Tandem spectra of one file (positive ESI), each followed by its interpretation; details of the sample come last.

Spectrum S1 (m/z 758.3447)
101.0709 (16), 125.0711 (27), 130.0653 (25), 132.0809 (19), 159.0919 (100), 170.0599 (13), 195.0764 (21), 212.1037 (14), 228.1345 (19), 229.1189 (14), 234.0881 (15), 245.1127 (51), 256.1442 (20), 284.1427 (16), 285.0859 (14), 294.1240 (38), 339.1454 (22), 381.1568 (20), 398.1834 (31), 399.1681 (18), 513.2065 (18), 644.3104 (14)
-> Ion C34H48N9O11+, likely [M+H]+ of C34H47N9O11; structure open. Retention time: 148 s.
Annotated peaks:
- 294.1240 C17H16N3O2+
- 256.1442 C15H18N3O+
- 245.1127 C10H17N2O5+
- 234.0881 C11H12N3O3+
- 228.1345 C10H18N3O3+
- 212.1037 C9H14N3O3+
- 195.0764 C9H11N2O3+
- 170.0599 C11H8NO+
- 159.0919 C10H11N2+
- 132.0809 C9H10N+
- 130.0653 C9H8N+
- 125.0711 C6H9N2O+
- 101.0709 C4H9N2O+

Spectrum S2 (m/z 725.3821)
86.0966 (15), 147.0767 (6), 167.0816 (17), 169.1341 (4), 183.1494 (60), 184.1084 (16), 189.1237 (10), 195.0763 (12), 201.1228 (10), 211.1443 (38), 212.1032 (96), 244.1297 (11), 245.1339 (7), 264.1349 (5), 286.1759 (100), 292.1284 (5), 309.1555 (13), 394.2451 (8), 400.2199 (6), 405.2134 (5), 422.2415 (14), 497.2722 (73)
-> Ion C32H53N8O11+, likely [M+H]+ of C32H52N8O11; structure open. Retention time: 142 s.
Annotated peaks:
- 422.2415 C20H32N5O5+
- 286.1759 C13H24N3O4+
- 264.1349 C13H18N3O3+
- 245.1339 C19H17+
- 212.1032 C9H14N3O3+
- 211.1443 C11H19N2O2+
- 201.1228 C9H17N2O3+
- 195.0763 C9H11N2O3+
- 189.1237 C8H17N2O3+
- 184.1084 C8H14N3O2+
- 183.1494 C10H19N2O+
- 169.1341 C9H17N2O+
- 167.0816 C8H11N2O2+
- 147.0767 C5H11N2O3+
- 86.0966 C5H12N+

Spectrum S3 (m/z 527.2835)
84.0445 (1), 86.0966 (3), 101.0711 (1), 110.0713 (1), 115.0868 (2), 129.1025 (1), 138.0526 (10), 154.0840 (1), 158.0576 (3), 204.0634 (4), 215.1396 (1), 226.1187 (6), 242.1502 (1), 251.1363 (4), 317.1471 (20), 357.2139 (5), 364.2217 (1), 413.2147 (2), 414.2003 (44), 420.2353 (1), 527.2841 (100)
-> Ion C26H40N4NaO6+, likely [M+Na]+ of C26H40N4O6; structure open. Retention time: 154 s.
Annotated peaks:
- 527.2841 C26H40N4NaO6+ precursor
- 414.2003 C20H29N3NaO5+
- 226.1187 C10H16N3O3+
- 204.0634 C9H11NNaO3+
- 158.0576 C8H9NNaO+
- 138.0526 C5H9NNaO2+
- 115.0868 C5H11N2O+
- 86.0966 C5H12N+
Structure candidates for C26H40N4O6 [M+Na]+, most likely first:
- CCC(C)C(NC(=O)C1CCCN1C(=O)C(NC(=O)C(N)Cc1ccc(O)cc1)C(C)CC)C(=O)O (0.12)
- CCC(C)C(NC(=O)C1CCCN1C(=O)C(CC(C)C)NC(=O)C(N)Cc1ccc(O)cc1)C(=O)O (in silico) (0.03)
- something else (0.85)

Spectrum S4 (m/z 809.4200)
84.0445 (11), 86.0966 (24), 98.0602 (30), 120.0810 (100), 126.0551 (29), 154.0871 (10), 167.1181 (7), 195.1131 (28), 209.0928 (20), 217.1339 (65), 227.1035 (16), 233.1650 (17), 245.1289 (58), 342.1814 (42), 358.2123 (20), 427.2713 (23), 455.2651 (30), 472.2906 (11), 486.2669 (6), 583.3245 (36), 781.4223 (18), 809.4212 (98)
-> The ion is C40H57N8O10+. Another ion of the same compound would help confirm this. Retention time: 188 s.
Annotated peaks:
- 809.4212 C40H57N8O10+ precursor
- 781.4223 C39H57N8O9+ loss of CO
- 358.2123 C20H28N3O3+
- 342.1814 C19H24N3O3+
- 245.1289 C14H17N2O2+
- 233.1650 C14H21N2O+
- 217.1339 C13H17N2O+
- 209.0928 C10H13N2O3+
- 195.1131 C10H15N2O2+
- 167.1181 C9H15N2O+
- 154.0871 C8H12NO2+
- 126.0551 C6H8NO2+
- 120.0810 C8H10N+
- 98.0602 C5H8NO+
- 86.0966 C5H12N+
- 84.0445 C4H6NO+

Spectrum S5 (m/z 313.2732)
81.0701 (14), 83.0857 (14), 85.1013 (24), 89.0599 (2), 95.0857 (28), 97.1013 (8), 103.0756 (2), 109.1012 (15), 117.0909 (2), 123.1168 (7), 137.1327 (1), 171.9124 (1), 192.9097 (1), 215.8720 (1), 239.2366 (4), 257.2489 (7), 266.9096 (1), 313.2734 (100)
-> The ion is C19H37O3+. Class: Glycerolipids. Retention time: 297 s.
Annotated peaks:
- 313.2734 C19H37O3+ precursor
- 257.2489 C16H33O2+ loss of C3H4O
- 239.2366 C16H31O+ loss of C3H6O2
- 137.1327 C10H17+
- 123.1168 C9H15+
- 117.0909 C6H13O2+
- 109.1012 C8H13+
- 103.0756 C5H11O2+
- 97.1013 C7H13+
- 95.0857 C7H11+
- 85.1013 C6H13+
- 83.0857 C6H11+
- 81.0701 C6H9+

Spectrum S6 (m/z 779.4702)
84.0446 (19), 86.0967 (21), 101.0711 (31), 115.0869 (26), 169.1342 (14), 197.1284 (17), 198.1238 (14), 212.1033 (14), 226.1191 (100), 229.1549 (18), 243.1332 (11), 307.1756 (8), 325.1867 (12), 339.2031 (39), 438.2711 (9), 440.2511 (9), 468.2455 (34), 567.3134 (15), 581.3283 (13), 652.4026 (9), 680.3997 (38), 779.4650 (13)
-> Ion C37H63N8O10+, likely [M+H]+ of C37H62N8O10; structure open. Retention time: 161 s.
Annotated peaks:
- 779.4650 C37H63N8O10+ precursor
- 680.3997 C32H54N7O9+ loss of C5H9NO
- 652.4026 C31H54N7O8+
- 468.2455 C21H34N5O7+
- 229.1549 C11H21N2O3+
- 226.1191 C10H16N3O3+
- 212.1033 C9H14N3O3+
- 198.1238 C9H16N3O2+
- 197.1284 C10H17N2O2+
- 169.1342 C9H17N2O+
- 115.0869 C5H11N2O+
- 101.0711 C4H9N2O+
- 86.0967 C5H12N+
- 84.0446 C4H6NO+

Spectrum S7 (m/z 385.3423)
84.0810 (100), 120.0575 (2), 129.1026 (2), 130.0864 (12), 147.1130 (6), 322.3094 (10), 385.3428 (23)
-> Ion C22H45N2O3+, likely [M+H]+ of C22H44N2O3; structure open. Class: Carboxylic acids and derivatives. Retention time: 305 s.
Annotated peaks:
- 385.3428 C22H45N2O3+ precursor
- 322.3094 C21H40NO+ loss of CH5NO2
- 147.1130 C6H15N2O2+
- 130.0864 C6H12NO2+
- 84.0810 C5H10N+
Structure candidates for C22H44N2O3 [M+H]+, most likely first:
- 2-amino-6-(hexadecanoylamino)hexanoic acid, CCCCCCCCCCCCCCCC(=O)NCCCCC(N)C(=O)O (0.18)
- Lys-C16:0, CCCCCCCCCCCCCCCC(=O)NC(CCCCN)C(=O)O (0.12)
- something else (0.70)

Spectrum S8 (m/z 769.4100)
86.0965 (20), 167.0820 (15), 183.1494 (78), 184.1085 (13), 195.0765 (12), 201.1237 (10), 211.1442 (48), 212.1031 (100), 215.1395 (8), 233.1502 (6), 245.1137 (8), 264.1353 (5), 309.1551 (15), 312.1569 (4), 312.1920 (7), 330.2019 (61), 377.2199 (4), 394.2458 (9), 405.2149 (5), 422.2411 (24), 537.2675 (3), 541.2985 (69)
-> Ion C34H57N8O12+, likely [M+H]+ of C34H56N8O12; structure open. Retention time: 141 s.
Annotated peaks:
- 330.2019 C15H28N3O5+
- 264.1353 C13H18N3O3+
- 215.1395 C10H19N2O3+
- 212.1031 C9H14N3O3+
- 211.1442 C11H19N2O2+
- 201.1237 C9H17N2O3+
- 195.0765 C9H11N2O3+
- 184.1085 C8H14N3O2+
- 183.1494 C10H19N2O+
- 167.0820 C8H11N2O2+
- 86.0965 C5H12N+

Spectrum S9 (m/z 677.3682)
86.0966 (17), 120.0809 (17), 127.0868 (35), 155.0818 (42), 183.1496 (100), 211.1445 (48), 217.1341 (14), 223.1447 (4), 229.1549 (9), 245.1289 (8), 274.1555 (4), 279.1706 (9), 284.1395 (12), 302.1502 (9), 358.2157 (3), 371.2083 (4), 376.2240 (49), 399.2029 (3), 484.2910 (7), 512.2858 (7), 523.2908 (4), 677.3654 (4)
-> Ion C36H49N6O7+, likely [M+H]+ of C36H48N6O7; structure open. Class: Polypeptides. Retention time: 198 s.
Annotated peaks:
- 677.3654 C36H49N6O7+ precursor
- 512.2858 C27H38N5O5+
- 484.2910 C26H38N5O4+
- 376.2240 C20H30N3O4+
- 302.1502 C16H20N3O3+
- 284.1395 C16H18N3O2+
- 279.1706 C15H23N2O3+
- 274.1555 C15H20N3O2+
- 245.1289 C14H17N2O2+
- 229.1549 C11H21N2O3+
- 223.1447 C12H19N2O2+
- 217.1341 C13H17N2O+
- 211.1445 C11H19N2O2+
- 183.1496 C10H19N2O+
- 155.0818 C7H11N2O2+
- 127.0868 C6H11N2O+
- 120.0809 C8H10N+
- 86.0966 C5H12N+

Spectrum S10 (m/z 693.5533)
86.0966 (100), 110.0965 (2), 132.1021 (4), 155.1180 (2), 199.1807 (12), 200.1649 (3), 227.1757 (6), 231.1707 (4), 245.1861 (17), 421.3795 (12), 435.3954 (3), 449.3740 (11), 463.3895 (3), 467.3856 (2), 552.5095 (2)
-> Ion C39H73N4O6+, likely [M+H]+ of C39H72N4O6; structure open. Class: Peptidomimetics. Retention time: 364 s.
Annotated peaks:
- 449.3740 C27H49N2O3+
- 421.3795 C26H49N2O2+
- 245.1861 C12H25N2O3+
- 227.1757 C12H23N2O2+
- 199.1807 C11H23N2O+
- 132.1021 C6H14NO2+
- 86.0966 C5H12N+

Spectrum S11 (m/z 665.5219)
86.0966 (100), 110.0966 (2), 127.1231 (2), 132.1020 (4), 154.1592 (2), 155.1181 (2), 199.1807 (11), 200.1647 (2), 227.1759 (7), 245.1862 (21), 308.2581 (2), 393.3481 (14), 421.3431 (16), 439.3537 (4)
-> Ion C37H69N4O6+, likely [M+H]+ of C37H68N4O6; structure open. Retention time: 349 s.
Annotated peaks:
- 421.3431 C25H45N2O3+
- 393.3481 C24H45N2O2+
- 245.1862 C12H25N2O3+
- 227.1759 C12H23N2O2+
- 199.1807 C11H23N2O+
- 132.1020 C6H14NO2+
- 86.0966 C5H12N+

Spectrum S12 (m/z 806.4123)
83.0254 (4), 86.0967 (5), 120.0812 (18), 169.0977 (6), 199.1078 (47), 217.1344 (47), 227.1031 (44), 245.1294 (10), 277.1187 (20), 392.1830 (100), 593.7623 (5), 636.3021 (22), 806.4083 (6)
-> Ion C41H56N7O10+, likely [M+H]+ of C41H55N7O10; structure open. Class: Carboxylic acids and derivatives. Retention time: 184 s.
Annotated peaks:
- 806.4083 C41H56N7O10+ precursor
- 245.1294 C14H17N2O2+
- 217.1344 C13H17N2O+
- 199.1078 C9H15N2O3+
- 169.0977 C8H13N2O2+
- 120.0812 C8H10N+
- 86.0967 C5H12N+

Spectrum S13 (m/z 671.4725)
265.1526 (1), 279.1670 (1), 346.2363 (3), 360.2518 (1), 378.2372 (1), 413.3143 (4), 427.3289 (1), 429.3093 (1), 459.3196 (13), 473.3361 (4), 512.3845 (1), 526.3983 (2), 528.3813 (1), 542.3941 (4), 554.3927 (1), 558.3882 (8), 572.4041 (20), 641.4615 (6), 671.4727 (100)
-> The ion is C36H64N4NaO6+. Another ion of the same compound would help confirm this. Retention time: 339 s.
Annotated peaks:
- 671.4727 C36H64N4NaO6+ precursor
- 641.4615 C35H62N4NaO5+ loss of CH2O
- 378.2372 C18H33N3NaO4+
- 346.2363 C19H33NNaO3+

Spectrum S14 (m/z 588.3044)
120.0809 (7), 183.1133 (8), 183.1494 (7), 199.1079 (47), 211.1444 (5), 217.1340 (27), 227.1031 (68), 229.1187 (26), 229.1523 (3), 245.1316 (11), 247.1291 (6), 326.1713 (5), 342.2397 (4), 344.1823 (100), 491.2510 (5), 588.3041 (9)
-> Ion C29H42N5O8+, likely [M+H]+ of C29H41N5O8; structure open. Class: Polypeptides. Retention time: 166 s.
Annotated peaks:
- 588.3041 C29H42N5O8+ precursor
- 491.2510 C24H35N4O7+ loss of C5H7NO
- 344.1823 C15H26N3O6+
- 326.1713 C15H24N3O5+
- 247.1291 C10H19N2O5+
- 245.1316 C19H17+
- 229.1187 C10H17N2O4+
- 227.1031 C10H15N2O4+
- 217.1340 C13H17N2O+
- 211.1444 C11H19N2O2+
- 199.1079 C9H15N2O3+
- 183.1494 C10H19N2O+
- 183.1133 C9H15N2O2+
- 120.0809 C8H10N+
Structure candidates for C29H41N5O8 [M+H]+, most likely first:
- CC(C)C(NC(=O)C(CCC(=O)O)NC(=O)C1CCCN1C(=O)C(Cc1ccccc1)NC(=O)C1CCCN1)C(=O)O (in silico) (0.18)
- CC(C)C(NC(=O)C(CCC(=O)O)NC(=O)C1CCCN1C(=O)C1CCCN1C(=O)C(N)Cc1ccccc1)C(=O)O (in silico) (0.03)
- something else (0.79)

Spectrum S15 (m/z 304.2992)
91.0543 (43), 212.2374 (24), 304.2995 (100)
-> The ion is C21H38N+. Retention time: 308 s.
Annotated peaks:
- 304.2995 C21H38N+ precursor
- 212.2374 C14H30N+ loss of C7H8
- 91.0543 C7H7+

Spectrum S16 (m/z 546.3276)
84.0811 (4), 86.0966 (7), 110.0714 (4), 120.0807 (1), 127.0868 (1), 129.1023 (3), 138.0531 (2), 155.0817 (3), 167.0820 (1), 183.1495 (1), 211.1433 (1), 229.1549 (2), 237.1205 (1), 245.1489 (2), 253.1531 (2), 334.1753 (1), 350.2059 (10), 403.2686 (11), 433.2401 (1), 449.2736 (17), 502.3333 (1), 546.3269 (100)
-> Ion C26H45N5NaO6+, likely [M+Na]+ of C26H45N5O6; structure open. Retention time: 149 s.
Annotated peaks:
- 546.3269 C26H45N5NaO6+ precursor
- 449.2736 C21H38N4NaO5+ loss of C5H7NO
- 403.2686 C20H36N4NaO3+
- 253.1531 C11H22N2NaO3+
- 229.1549 C11H21N2O3+
- 183.1495 C10H19N2O+
- 167.0820 C8H11N2O2+
- 155.0817 C7H11N2O2+
- 138.0531 C5H9NNaO2+
- 129.1023 C6H13N2O+
- 127.0868 C6H11N2O+
- 120.0807 C8H10N+
- 110.0714 C5H8N3+
- 86.0966 C5H12N+
- 84.0811 C5H10N+
Structure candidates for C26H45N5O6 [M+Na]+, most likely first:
- CCC(C)C(N)C(=O)NC(C(=O)N1CCCC1C(=O)NC(C(=O)N1CCCC1C(=O)O)C(C)C)C(C)C (in silico) (0.13)
- CC(C)CC(NC(=O)C(N)C(C)C)C(=O)N1CCCC1C(=O)NC(C(=O)N1CCCC1C(=O)O)C(C)C (0.09)
- CC(C)CC(N)C(=O)NC(C(=O)N1CCCC1C(=O)NC(C(=O)N1CCCC1C(=O)O)C(C)C)C(C)C (in silico) (0.05)
- something else (0.73)

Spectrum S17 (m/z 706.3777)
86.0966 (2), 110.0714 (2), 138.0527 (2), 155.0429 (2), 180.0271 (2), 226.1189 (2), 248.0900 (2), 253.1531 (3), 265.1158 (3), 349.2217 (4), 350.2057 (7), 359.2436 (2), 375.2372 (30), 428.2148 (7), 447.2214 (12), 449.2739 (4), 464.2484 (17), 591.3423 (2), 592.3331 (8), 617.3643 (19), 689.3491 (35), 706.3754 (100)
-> Ion C31H53N7NaO10+, likely [M+Na]+ of C31H53N7O10; structure open. Retention time: 140 s.
Annotated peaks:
- 706.3754 C31H53N7NaO10+ precursor
- 689.3491 C31H50N6NaO10+ loss of NH3
- 591.3423 C30H47N4O8+
- 253.1531 C11H22N2NaO3+
- 226.1189 C10H16N3O3+
- 155.0429 C4H8N2NaO3+
- 110.0714 C5H8N3+
- 86.0966 C5H12N+

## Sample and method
Species: Bacillus subtilis
MS platform: Q Exactive
Sample: medium: LB
Study: Bacilus subtilis fungus interaction II
Tags: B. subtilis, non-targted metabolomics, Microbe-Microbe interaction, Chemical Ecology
